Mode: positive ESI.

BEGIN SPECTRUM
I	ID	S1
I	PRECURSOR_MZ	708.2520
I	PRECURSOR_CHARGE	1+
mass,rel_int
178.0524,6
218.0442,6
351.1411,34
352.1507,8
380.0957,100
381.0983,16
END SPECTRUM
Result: No confident match or formula. RT = 2.0 min

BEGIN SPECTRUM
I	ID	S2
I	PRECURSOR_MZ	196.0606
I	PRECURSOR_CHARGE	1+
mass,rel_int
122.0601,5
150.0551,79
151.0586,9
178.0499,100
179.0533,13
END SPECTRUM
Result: Ion formula C9H10NO4+; adduct and structure open. RT = 1.9 min.
Peak formulas, by exact mass: 178.0499: C9H8NO3+ (loss of H2O) | 150.0551: C8H8NO2+ (loss of CH2O2) | 122.0601: C7H8NO+ (loss of C2H2O3)

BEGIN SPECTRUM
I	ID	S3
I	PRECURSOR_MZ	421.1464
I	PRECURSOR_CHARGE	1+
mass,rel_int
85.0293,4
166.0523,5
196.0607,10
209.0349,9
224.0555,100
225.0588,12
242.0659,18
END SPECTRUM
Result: Likely formula C16H21NO11 ([M+NH4]+, ion C16H25N2O11+). RT = 1.8 min.
Peak formulas, by exact mass: 242.0659: C10H12NO6+ (loss of C6H13NO5) | 224.0555: C10H10NO5+ (loss of C6H15NO6) | 196.0607: C9H10NO4+ | 85.0293: C4H5O2+
Ranked candidates for C16H21NO11 [M+NH4]+: COc1ccc2c(c1OC)OC(OC1OC(CO)C(O)C(O)C1O)C(=O)N2O 30% | not listed 70%

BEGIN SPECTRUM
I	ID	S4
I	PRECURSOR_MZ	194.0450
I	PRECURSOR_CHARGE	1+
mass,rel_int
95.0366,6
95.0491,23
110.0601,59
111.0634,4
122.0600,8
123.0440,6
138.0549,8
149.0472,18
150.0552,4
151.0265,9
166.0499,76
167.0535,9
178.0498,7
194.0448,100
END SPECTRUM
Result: Ion formula C9H8NO4+; adduct and structure open. RT = 2.0 min.
Peak formulas, by exact mass: 194.0448: precursor | 166.0499: C8H8NO3+ (loss of CO) | 151.0265: C7H5NO3+• | 150.0552: C8H8NO2+ (loss of CO2) | 149.0472: C8H7NO2+• | 138.0549: C7H8NO2+ (loss of C2O2) | 123.0440: C7H7O2+ (loss of C2HNO2) | 122.0600: C7H8NO+ (loss of C2O3) | 110.0601: C6H8NO+ (loss of C3O3) | 95.0491: C6H7O+ (loss of C3HNO3)

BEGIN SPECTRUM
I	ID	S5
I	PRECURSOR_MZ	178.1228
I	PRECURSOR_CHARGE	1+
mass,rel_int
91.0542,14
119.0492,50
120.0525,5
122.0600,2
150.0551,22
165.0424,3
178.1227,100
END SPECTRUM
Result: Ion formula C11H16NO+; adduct and structure open. RT = 1.8 min.
Peak formulas, by exact mass: 178.1227: precursor | 122.0600: C7H8NO+ (loss of C4H8) | 119.0492: C8H7O+ (loss of C3H9N) | 91.0542: C7H7+ (loss of C4H9NO)

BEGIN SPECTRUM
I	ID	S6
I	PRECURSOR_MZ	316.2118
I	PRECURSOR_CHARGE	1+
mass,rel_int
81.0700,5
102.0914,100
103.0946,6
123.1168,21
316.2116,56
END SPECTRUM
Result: Likely formula C16H29NO5 ([M+H]+, ion C16H30NO5+). Likely class: Fatty Acyls. RT = 1.8 min.
Peak formulas, by exact mass: 316.2116: precursor | 123.1168: C9H15+ (loss of C7H15NO5) | 102.0914: C5H12NO+ | 81.0700: C6H9+
Ranked candidates for C16H29NO5 [M+H]+: COC(=O)CCC(=O)OCCN1C(C)(C)CC(O)CC1(C)C 11% | CC1(C)CC(OC(=O)CCCC(=O)O)CC(C)(C)N1CCO (in silico) 3% | COC(=O)CCC(=O)OC1CC(C)(C)N(CCO)C(C)(C)C1 (in silico) 3% | not listed 83%

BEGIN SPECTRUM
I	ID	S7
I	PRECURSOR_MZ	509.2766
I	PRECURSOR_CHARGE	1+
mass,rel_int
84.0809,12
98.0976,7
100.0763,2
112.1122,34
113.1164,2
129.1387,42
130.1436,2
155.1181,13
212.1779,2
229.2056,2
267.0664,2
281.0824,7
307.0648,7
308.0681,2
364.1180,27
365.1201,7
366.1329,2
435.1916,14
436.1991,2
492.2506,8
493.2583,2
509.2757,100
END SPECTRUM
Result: Likely formula C28H36N4O5 ([M+H]+, ion C28H37N4O5+). RT = 1.8 min.
Peak formulas, by exact mass: 509.2757: precursor | 492.2506: C28H34N3O5+ (loss of NH3) | 435.1916: C25H27N2O5+ (loss of C3H10N2) | 366.1329: C21H20NO5+ (loss of C7H17N3) | 364.1180: C21H18NO5+ (loss of C7H19N3) | 281.0824: C17H13O4+ | 155.1181: C8H15N2O+ | 129.1387: C7H17N2+ | 112.1122: C7H14N+ | 100.0763: C5H10NO+ | 84.0809: C5H10N+

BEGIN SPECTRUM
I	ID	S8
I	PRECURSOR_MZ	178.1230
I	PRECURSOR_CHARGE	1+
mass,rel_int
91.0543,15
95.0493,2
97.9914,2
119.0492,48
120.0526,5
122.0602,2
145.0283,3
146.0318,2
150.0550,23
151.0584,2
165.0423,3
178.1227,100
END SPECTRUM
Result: Ion formula C11H16NO+; adduct and structure open. RT = 1.9 min.
Peak formulas, by exact mass: 178.1227: precursor | 122.0602: C7H8NO+ (loss of C4H8) | 119.0492: C8H7O+ (loss of C3H9N) | 95.0493: C6H7O+ (loss of C5H9N) | 91.0543: C7H7+ (loss of C4H9NO)

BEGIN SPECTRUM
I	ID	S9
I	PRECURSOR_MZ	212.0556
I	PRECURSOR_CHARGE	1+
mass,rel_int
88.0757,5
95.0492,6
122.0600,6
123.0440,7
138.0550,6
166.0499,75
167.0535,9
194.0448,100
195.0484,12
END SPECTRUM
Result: Ion formula C9H10NO5+; adduct and structure open. Likely class: Benzoxazines. RT = 1.8 min.
Peak formulas, by exact mass: 194.0448: C9H8NO4+ (loss of H2O) | 166.0499: C8H8NO3+ (loss of CH2O2) | 138.0550: C7H8NO2+ (loss of C2H2O3) | 123.0440: C7H7O2+ (loss of C2H3NO3) | 122.0600: C7H8NO+ (loss of C2H2O4) | 95.0492: C6H7O+ (loss of C3H3NO4)

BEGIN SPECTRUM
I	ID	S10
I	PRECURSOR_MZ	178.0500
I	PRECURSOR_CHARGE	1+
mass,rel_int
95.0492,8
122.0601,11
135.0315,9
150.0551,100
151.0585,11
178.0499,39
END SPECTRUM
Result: Ion formula C9H8NO3+; adduct and structure open. May be an in-source fragment. RT = 1.9 min.
Peak formulas, by exact mass: 178.0499: precursor | 150.0551: C8H8NO2+ (loss of CO) | 122.0601: C7H8NO+ (loss of C2O2) | 95.0492: C6H7O+ (loss of C3HNO2)

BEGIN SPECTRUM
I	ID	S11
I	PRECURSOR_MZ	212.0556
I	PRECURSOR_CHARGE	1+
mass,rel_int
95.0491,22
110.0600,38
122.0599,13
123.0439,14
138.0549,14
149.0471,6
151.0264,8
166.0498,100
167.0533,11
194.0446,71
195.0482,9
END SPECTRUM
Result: Ion formula C9H10NO5+; adduct and structure open. Likely class: Benzoxazines. RT = 2.0 min.
Peak formulas, by exact mass: 194.0446: C9H8NO4+ (loss of H2O) | 166.0498: C8H8NO3+ (loss of CH2O2) | 138.0549: C7H8NO2+ (loss of C2H2O3) | 123.0439: C7H7O2+ (loss of C2H3NO3) | 122.0599: C7H8NO+ (loss of C2H2O4) | 110.0600: C6H8NO+ (loss of C3H2O4) | 95.0491: C6H7O+ (loss of C3H3NO4)

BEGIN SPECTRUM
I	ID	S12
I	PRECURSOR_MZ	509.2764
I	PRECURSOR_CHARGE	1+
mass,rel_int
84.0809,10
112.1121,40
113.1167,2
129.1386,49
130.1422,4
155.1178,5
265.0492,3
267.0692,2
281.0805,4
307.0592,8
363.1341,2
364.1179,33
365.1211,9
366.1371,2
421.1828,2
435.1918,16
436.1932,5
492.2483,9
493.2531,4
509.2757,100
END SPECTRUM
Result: Likely formula C28H36N4O5 ([M+H]+, ion C28H37N4O5+). RT = 1.7 min.
Peak formulas, by exact mass: 509.2757: precursor | 492.2483: C28H34N3O5+ (loss of NH3) | 435.1918: C25H27N2O5+ (loss of C3H10N2) | 364.1179: C21H18NO5+ (loss of C7H19N3) | 363.1341: C21H19N2O4+ (loss of C7H18N2O) | 307.0592: C18H11O5+ | 281.0805: C17H13O4+ | 265.0492: C16H9O4+ | 155.1178: C8H15N2O+ | 129.1386: C7H17N2+ | 112.1121: C7H14N+ | 84.0809: C5H10N+

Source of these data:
Sample origin: Zea mays
Instrument: Q-Exactive
Study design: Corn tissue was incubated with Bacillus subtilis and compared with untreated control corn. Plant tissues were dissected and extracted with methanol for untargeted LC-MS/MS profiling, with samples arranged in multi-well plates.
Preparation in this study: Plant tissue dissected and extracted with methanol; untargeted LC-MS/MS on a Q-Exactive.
Extract: methanol
Material: corn plant tissue
Treatment: untreated control
Study: Corn-Bacillus Interaction V
